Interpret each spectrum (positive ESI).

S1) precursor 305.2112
(107.0859,8.6) (C8H11+)|(109.1013,7.9) (C8H13+)|(119.0858,7.3) (C9H11+)|
(135.0809,10.7) (C9H11O+)|(145.1015,10.6) (C11H13+)|(149.0963,7.9) (C10H13O+)|
(161.0962,7.9) (C11H13O+)|(217.0660,13.9)|(245.1899,12.1) (C17H25O+)|
(255.1748,8.7) (C18H23O+)|(259.2426,9.7)|(273.1851,61.3) (C18H25O2+)|
(287.2008,7.3) (C19H27O2+)|(305.2104,100.0) (C19H29O3+ precursor)
Annotation: Composition C19H29O3+; not identified further. (p = 1.00). Retention time: 22.5 min.

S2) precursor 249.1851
(59.0494,23.0) (C3H7O+)|(93.0700,12.8) (C7H9+)|(95.0855,18.4) (C7H11+)|
(107.0856,13.4) (C8H11+)|(121.1013,19.1) (C9H13+)|(123.0807,14.0) (C8H11O+)|
(133.1013,21.3) (C10H13+)|(135.1168,10.6) (C10H15+)|(161.0963,9.2) (C11H13O+)|
(175.1483,13.0) (C13H19+)|(189.1638,15.8) (C14H21+)|(203.1793,11.7) (C15H23+)|
(213.1641,12.5) (C16H21+)|(249.1852,100.0) (C16H25O2+ precursor)
Annotation: Composition C16H25O2+; not identified further. (p = 1.00). Retention time: 22.5 min.

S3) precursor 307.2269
(81.0699,7.7) (C6H9+)|(105.0699,6.7) (C8H9+)|(107.0855,9.8) (C8H11+)|
(109.1013,6.5) (C8H13+)|(119.0857,8.1) (C9H11+)|(131.0856,7.3) (C10H11+)|
(133.1012,8.2) (C10H13+)|(147.1170,8.9) (C11H15+)|(151.1119,9.2) (C10H15O+)|
(163.1120,10.4) (C11H15O+)|(247.2056,15.9) (C17H27O+)|(257.1905,10.7) (C18H25O+)|
(275.2010,100.0) (C18H27O2+)|(307.2262,97.1) (C19H31O3+ precursor)
Annotation: Ion C19H31O3+, likely [M+H]+ of C19H30O3; structure open. (p = 0.90). Retention time: 22.5 min.

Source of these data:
Source given for the study: environmental samples
Material: algae extract 45% in marine DOM
Method: laboratory 24
Extract: PPL solid-phase extraction
Project: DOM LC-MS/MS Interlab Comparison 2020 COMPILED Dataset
